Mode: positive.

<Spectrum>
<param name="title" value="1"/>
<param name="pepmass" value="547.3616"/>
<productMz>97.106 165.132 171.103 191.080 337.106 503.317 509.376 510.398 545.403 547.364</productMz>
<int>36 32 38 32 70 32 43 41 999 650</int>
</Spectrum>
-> No confident match or formula. Elutes at 416 s.

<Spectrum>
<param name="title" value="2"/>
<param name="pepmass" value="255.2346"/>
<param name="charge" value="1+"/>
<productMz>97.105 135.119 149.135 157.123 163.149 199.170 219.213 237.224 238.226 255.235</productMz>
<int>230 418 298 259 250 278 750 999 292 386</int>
<ann>"" "C10H15+" "" "C9H17O2+ (loss of C7H14)" "" "C12H23O2+ (loss of C4H8)" "C16H27+ (loss of 2 H2O)" "C16H29O+ (loss of H2O)" "" "C16H31O2+ (precursor)"</ann>
</Spectrum>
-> Ion formula C16H31O2+; adduct and structure open. Elutes at 346 s.

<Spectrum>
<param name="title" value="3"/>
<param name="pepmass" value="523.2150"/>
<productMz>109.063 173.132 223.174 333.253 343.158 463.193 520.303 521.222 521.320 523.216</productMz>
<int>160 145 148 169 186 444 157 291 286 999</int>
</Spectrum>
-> Not annotated. Elutes at 269 s.

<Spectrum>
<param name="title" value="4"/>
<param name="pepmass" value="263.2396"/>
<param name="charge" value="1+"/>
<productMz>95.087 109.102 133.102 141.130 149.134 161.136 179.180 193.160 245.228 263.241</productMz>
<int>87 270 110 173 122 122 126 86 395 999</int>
<ann>"C7H11+" "C8H13+" "C10H13+" "C9H17O+" "C11H17+" "C12H17+" "C13H23+ (loss of C5H8O)" "C13H21O+ (loss of C5H10)" "C18H29+ (loss of H2O)" "C18H31O+ (precursor)"</ann>
</Spectrum>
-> Ion formula C18H31O+; adduct and structure open. Elutes at 371 s.

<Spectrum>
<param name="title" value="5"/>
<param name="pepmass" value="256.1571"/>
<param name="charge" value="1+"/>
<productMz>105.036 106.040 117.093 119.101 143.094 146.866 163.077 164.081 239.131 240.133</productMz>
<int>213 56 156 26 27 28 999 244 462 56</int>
<ann>"C7H5O+" "" "C6H13O2+" "" "" "" "C10H11O2+ (loss of C3H11NO2)" "" "C13H19O4+ (loss of NH3)" ""</ann>
</Spectrum>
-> Likely formula C13H18O4 ([M+NH4]+, ion C13H22NO4+). Class: Benzene and substituted derivatives. Elutes at 246 s.

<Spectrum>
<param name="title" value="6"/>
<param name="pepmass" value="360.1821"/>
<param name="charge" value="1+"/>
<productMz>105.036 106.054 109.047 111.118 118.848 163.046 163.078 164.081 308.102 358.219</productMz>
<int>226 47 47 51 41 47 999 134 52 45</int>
<ann>"C7H5O+" "" "" "C8H15+" "" "" "C10H11O2+" "" "" ""</ann>
</Spectrum>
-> Ion formula C20H26NO5+; adduct and structure open. Elutes at 452 s.

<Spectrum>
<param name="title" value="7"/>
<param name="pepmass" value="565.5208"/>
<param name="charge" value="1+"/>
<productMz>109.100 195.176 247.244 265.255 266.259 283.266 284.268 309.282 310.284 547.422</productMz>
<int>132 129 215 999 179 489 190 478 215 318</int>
<ann>"C8H13+" "C13H23O+" "C18H31+" "C18H33O+" "" "C18H35O2+" "" "C20H37O2+" "" ""</ann>
</Spectrum>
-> Ion formula C36H69O4+; adduct and structure open. Elutes at 467 s.

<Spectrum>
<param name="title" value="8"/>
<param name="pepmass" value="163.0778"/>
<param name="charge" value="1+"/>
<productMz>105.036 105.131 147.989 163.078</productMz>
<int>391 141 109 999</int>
<ann>"C7H5O+ (loss of C3H6O)" "" "" "C10H11O2+ (precursor)"</ann>
</Spectrum>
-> Ion formula C10H11O2+; adduct and structure open. Possibly formed in the source. Elutes at 515 s.

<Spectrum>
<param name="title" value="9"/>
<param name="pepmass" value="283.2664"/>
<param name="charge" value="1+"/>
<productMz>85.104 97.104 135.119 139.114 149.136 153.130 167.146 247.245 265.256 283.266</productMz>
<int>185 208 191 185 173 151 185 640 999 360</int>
<ann>"C6H13+" "" "C10H15+" "C9H15O+" "" "C10H17O+" "C11H19O+" "C18H31+ (loss of 2 H2O)" "C18H33O+ (loss of H2O)" "C18H35O2+ (precursor)"</ann>
</Spectrum>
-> Ion formula C18H35O2+; adduct and structure open. Elutes at 466 s.

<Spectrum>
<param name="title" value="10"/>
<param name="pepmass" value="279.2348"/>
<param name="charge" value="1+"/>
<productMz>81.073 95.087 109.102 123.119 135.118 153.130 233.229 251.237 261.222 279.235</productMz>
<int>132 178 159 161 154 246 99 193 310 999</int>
<ann>"" "C7H11+" "C8H13+" "C9H15+" "C10H15+" "C10H17O+" "C17H29+ (loss of CH2O2)" "C17H31O+ (loss of CO)" "C18H29O+ (loss of H2O)" "C18H31O2+ (precursor)"</ann>
</Spectrum>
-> Ion formula C18H31O2+; adduct and structure open. Elutes at 386 s.

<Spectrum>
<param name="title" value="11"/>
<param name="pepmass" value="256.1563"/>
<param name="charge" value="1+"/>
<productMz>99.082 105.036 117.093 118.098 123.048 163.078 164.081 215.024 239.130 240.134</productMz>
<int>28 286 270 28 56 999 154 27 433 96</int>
<ann>"" "C7H5O+" "C6H13O2+" "" "" "C10H11O2+ (loss of C3H11NO2)" "" "" "C13H19O4+ (loss of NH3)" ""</ann>
</Spectrum>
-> Likely formula C13H18O4 ([M+NH4]+, ion C13H22NO4+). Elutes at 245 s.
Chance of each structure for C13H18O4 [M+NH4]+: 1-(2-hydroxypropoxy)propan-2-yl benzoate, CC(O)COCC(C)OC(=O)c1ccccc1: 0.28; 1-(1-hydroxypropan-2-yloxy)propan-2-yl benzoate, CC(CO)OCC(C)OC(=O)c1ccccc1: 0.09; 2-(2-hydroxypropoxy)propyl benzoate, CC(O)COC(C)COC(=O)c1ccccc1: 0.07; 2-(1-hydroxypropan-2-yloxy)propyl benzoate, CC(CO)OC(C)COC(=O)c1ccccc1: 0.03; other: 0.53

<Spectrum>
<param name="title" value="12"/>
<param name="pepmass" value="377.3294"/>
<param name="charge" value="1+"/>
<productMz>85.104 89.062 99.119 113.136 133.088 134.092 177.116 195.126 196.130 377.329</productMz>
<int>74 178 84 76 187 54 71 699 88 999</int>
<ann>"C6H13+" "" "C7H15+" "" "" "" "" "C8H19O5+" "" ""</ann>
</Spectrum>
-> Likely formula C21H44O5 ([M+H]+, ion C21H45O5+). Class: Organooxygen compounds. Elutes at 401 s.
Chance of each structure for C21H44O5 [M+H]+: 2-[2-[2-(2-tridecoxyethoxy)ethoxy]ethoxy]ethanol, CCCCCCCCCCCCCOCCOCCOCCOCCO: 0.43; 2-[2-[2-[2-(11-methyldodecoxy)ethoxy]ethoxy]ethoxy]ethanol, CC(C)CCCCCCCCCCOCCOCCOCCOCCO: 0.05; other: 0.52

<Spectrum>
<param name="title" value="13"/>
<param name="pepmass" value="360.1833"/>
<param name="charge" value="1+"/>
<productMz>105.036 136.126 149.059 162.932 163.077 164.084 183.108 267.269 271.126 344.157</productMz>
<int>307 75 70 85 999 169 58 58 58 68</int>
<ann>"C7H5O+" "" "C9H9O2+" "" "C10H11O2+" "" "" "" "" ""</ann>
</Spectrum>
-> Ion formula C20H26NO5+; adduct and structure open. Elutes at 504 s.

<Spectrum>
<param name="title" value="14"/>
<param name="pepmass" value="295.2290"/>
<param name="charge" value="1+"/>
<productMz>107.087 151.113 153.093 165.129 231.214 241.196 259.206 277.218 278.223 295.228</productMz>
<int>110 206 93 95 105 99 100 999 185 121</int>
<ann>"C8H11+" "C10H15O+" "C9H13O2+" "C11H17O+" "C17H27+ (loss of CH2O2 + H2O)" "C18H25+ (loss of 3 H2O)" "C18H27O+ (loss of 2 H2O)" "C18H29O2+ (loss of H2O)" "" "C18H31O3+ (precursor)"</ann>
</Spectrum>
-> Likely formula C18H30O3 ([M+H]+, ion C18H31O3+). Elutes at 372 s.

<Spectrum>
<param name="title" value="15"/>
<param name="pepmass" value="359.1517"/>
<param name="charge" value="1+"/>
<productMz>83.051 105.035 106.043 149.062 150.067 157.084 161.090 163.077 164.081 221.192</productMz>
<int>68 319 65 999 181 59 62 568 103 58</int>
<ann>"C5H7O+" "C7H5O+" "" "C9H9O2+" "" "" "" "C10H11O2+" "" ""</ann>
</Spectrum>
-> Ion formula C20H23O6+; adduct and structure open. Elutes at 331 s.
Chance of each structure for C20H22O6 [M+H]+: Triethylene glycol dibenzoate, O=C(OCCOCCOCCOC(=O)c1ccccc1)c1ccccc1: 0.43; other: 0.57

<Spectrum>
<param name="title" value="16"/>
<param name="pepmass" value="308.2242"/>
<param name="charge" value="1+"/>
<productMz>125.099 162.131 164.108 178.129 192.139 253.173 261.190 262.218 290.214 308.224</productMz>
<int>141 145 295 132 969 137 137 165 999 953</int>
<ann>"" "" "C10H14NO+" "" "C12H18NO+" "" "" "C17H28NO+ (loss of CH2O2)" "C18H28NO2+ (loss of H2O)" ""</ann>
</Spectrum>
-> Ion formula C18H30NO3+; adduct and structure open. Elutes at 342 s.

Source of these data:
Organism: Homo sapiens
Instrument: maXis
Preparation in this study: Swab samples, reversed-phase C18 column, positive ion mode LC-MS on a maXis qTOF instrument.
Method: C18 column, positive mode, maXis
Material: skin swab, foot
Title: Surferbiome Morocco
Accession: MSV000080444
